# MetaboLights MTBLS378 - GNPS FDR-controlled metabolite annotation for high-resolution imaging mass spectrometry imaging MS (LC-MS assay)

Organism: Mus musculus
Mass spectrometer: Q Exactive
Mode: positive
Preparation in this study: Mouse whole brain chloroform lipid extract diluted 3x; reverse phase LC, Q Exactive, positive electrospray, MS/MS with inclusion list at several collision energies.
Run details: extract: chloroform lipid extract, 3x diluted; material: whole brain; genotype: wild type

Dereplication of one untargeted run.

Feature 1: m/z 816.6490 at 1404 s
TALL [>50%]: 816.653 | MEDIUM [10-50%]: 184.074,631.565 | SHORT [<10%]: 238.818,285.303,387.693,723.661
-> PC 38:1, C46H90NO8P, [M+H]+; phosphatidylcholine by its class-specific fragments. Only the total of carbons and double bonds is known.
Fragment ions: m/z 631.565 C41H75O4+ | m/z 816.653 C46H91NO8P+ (precursor)

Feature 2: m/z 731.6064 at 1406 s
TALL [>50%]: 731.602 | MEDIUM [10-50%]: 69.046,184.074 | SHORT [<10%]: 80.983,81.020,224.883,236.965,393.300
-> sphingomyelin; SM 36:1;O2; C41H83N2O6P; [M+H]+. Sum composition; the individual chains are not resolved.
Fragment ions: m/z 69.046 C3H5N2+ | m/z 184.074 C5H15NO4P+ | m/z 731.602 C41H84N2O6P+ (precursor)

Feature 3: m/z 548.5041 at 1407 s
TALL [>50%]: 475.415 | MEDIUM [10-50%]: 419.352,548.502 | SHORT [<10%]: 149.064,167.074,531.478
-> The ion is C35H66NO3+. Class: Fatty Acyls.
Fragment ions: m/z 419.352 C27H47O3+ | m/z 475.415 C31H55O3+ loss of C4H11N | m/z 531.478 C35H63O3+ loss of NH3 | m/z 548.502 C35H66NO3+ (precursor)

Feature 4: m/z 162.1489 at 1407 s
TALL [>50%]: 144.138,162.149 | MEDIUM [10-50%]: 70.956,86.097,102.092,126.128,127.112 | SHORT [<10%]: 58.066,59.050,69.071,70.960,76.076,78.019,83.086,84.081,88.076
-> The ion is C8H20NO2+.
Fragment ions: m/z 58.066 C3H8N+ | m/z 76.076 C3H10NO+ loss of C5H10O | m/z 86.097 C5H12N+ loss of C3H8O2 | m/z 102.092 C5H12NO+ loss of C3H8O | m/z 126.128 C8H16N+ loss of 2 H2O | m/z 127.112 C8H15O+ loss of H2O + NH3 | m/z 144.138 C8H18NO+ loss of H2O | m/z 162.149 C8H20NO2+ (precursor)

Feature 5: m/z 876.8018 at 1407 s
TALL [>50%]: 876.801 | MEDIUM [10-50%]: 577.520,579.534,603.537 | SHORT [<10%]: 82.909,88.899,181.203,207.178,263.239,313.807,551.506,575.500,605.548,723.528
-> Lipid: TG 52:2 (C55H102O6, [M+NH4]+). Only the total of carbons and double bonds is known.
Fragment ions: m/z 263.239 C18H31O+ | m/z 551.506 C35H67O4+ | m/z 575.500 C37H67O4+ | m/z 577.520 C37H69O4+ | m/z 579.534 C37H71O4+ | m/z 603.537 C39H71O4+ | m/z 605.548 C39H73O4+ | m/z 876.801 C55H106NO6+ (precursor)

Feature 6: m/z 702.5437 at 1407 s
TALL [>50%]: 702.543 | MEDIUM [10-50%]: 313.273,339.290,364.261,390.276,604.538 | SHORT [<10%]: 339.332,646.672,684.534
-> The ion is C39H77NO7P+. Class: Glycerophospholipids.
Fragment ions: m/z 313.273 C19H37O3+ | m/z 339.290 C21H39O3+ | m/z 390.276 C20H41NO4P+ | m/z 684.534 C39H75NO6P+ loss of H2O | m/z 702.543 C39H77NO7P+ (precursor)

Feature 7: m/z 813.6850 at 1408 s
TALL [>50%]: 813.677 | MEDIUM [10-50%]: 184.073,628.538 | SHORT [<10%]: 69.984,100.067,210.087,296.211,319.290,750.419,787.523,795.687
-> Level 3: SM 42:2;O2 | C47H93N2O6P | [M+H]+. Only the total of carbons and double bonds is known.
Fragment ions: m/z 184.073 C5H15NO4P+ | m/z 210.087 C7H17NO4P+ | m/z 813.677 C47H94N2O6P+ (precursor)

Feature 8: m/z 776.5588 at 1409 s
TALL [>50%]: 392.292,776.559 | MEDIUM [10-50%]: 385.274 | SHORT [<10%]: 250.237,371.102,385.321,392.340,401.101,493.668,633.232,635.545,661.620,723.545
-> The ion is C45H79NO7P+. Class: Glycerophospholipids.

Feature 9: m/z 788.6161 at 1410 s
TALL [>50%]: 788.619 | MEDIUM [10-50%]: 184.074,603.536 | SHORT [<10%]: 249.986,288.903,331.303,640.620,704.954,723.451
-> phosphatidylcholine; PC 36:1; C44H86NO8P; [M+H]+. Sum composition; the individual chains are not resolved.
Fragment ions: m/z 184.074 C5H15NO4P+ | m/z 603.536 C39H71O4+ | m/z 788.619 C44H87NO8P+ (precursor)

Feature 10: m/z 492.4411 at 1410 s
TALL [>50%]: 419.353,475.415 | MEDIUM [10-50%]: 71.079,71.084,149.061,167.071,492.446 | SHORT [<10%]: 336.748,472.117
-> C31H58NO3+; most likely C31H54O3 as [M+NH4]+. No structure assigned.
Fragment ions: m/z 149.061 C9H9O2+ | m/z 167.071 C9H11O3+ | m/z 419.353 C27H47O3+ loss of C4H11N | m/z 475.415 C31H55O3+ loss of NH3 | m/z 492.446 C31H58NO3+ (precursor)

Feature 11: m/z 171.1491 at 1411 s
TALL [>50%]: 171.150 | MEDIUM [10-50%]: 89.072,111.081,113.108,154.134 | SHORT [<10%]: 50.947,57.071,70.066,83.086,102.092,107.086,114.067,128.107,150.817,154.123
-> C9H19N2O+; most likely C9H18N2O as [M+H]+. No structure assigned.
Fragment ions: m/z 57.071 C4H9+ | m/z 70.066 C4H8N+ | m/z 83.086 C6H11+ loss of C3H8N2O | m/z 89.072 C3H9N2O+ loss of C6H10 | m/z 102.092 C5H12NO+ loss of C4H7N | m/z 107.086 C8H11+ loss of CH8N2O | m/z 111.081 C7H11O+ loss of C2H8N2 | m/z 113.108 C6H13N2+ loss of C3H6O | m/z 128.107 C7H14NO+ loss of C2H5N | m/z 154.123 C9H16NO+ loss of NH3 | m/z 171.150 C9H19N2O+ (precursor)

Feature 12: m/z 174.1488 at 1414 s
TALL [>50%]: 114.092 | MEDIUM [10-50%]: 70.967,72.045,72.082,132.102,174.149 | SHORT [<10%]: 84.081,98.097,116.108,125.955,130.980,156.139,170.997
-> C9H20NO2+; most likely C9H19NO2 as [M+H]+. No structure assigned.
Fragment ions: m/z 72.045 C3H6NO+ | m/z 72.082 C4H10N+ | m/z 98.097 C6H12N+ loss of C3H8O2 | m/z 114.092 C6H12NO+ loss of C3H8O | m/z 116.108 C6H14NO+ loss of C3H6O | m/z 132.102 C6H14NO2+ loss of C3H6 | m/z 174.149 C9H20NO2+ (precursor)
Structure candidates for C9H19NO2 [M+H]+, most likely first: CC(=O)CC(C)NC(C)(C)CO (in silico) (0.14) | none of these (0.86)

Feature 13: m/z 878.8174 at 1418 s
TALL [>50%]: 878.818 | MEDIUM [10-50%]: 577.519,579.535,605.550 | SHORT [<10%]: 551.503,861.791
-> triacylglycerol; TG 52:1; C55H104O6; [M+NH4]+. Sum composition; the individual chains are not resolved.
Fragment ions: m/z 551.503 C35H67O4+ | m/z 577.519 C37H69O4+ | m/z 579.535 C37H71O4+ | m/z 605.550 C39H73O4+ | m/z 861.791 C55H105O6+ loss of NH3 | m/z 878.818 C55H108NO6+ (precursor)

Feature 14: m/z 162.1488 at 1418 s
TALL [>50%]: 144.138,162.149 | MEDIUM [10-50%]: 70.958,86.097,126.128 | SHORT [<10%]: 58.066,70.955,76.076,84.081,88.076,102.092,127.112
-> The ion is C8H20NO2+.
Fragment ions: m/z 58.066 C3H8N+ | m/z 76.076 C3H10NO+ loss of C5H10O | m/z 86.097 C5H12N+ loss of C3H8O2 | m/z 102.092 C5H12NO+ loss of C3H8O | m/z 126.128 C8H16N+ loss of 2 H2O | m/z 127.112 C8H15O+ loss of H2O + NH3 | m/z 144.138 C8H18NO+ loss of H2O | m/z 162.149 C8H20NO2+ (precursor)

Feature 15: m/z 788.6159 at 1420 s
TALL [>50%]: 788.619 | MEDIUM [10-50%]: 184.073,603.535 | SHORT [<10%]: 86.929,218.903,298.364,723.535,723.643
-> phosphatidylcholine; PC 36:1; C44H86NO8P; [M+H]+. Only the total of carbons and double bonds is known.
Fragment ions: m/z 184.073 C5H15NO4P+ | m/z 603.535 C39H71O4+ | m/z 788.619 C44H87NO8P+ (precursor)

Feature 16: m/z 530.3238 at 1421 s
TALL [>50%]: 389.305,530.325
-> Lipid: LPE 22:4 (C27H48NO7P, [M+H]+).
Fragment ions: m/z 389.305 C25H41O3+ | m/z 530.325 C27H49NO7P+ (precursor)

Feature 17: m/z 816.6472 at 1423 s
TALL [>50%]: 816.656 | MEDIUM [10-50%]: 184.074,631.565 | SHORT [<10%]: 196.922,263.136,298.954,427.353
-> Level 3: PC 38:1 | C46H90NO8P | [M+H]+. Only the total of carbons and double bonds is known.
Fragment ions: m/z 184.074 C5H15NO4P+ | m/z 631.565 C41H75O4+ | m/z 816.656 C46H91NO8P+ (precursor)

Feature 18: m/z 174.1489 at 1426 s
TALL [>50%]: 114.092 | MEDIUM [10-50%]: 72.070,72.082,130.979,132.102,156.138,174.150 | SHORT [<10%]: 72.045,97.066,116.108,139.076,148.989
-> C9H20NO2+; most likely C9H19NO2 as [M+H]+. No structure assigned.
Fragment ions: m/z 72.045 C3H6NO+ | m/z 72.082 C4H10N+ | m/z 114.092 C6H12NO+ loss of C3H8O | m/z 116.108 C6H14NO+ loss of C3H6O | m/z 132.102 C6H14NO2+ loss of C3H6 | m/z 156.138 C9H18NO+ loss of H2O | m/z 174.150 C9H20NO2+ (precursor)
Structure candidates for C9H19NO2 [M+H]+, most likely first: CC(=O)CC(C)NC(C)(C)CO (in silico) (0.14) | none of these (0.86)
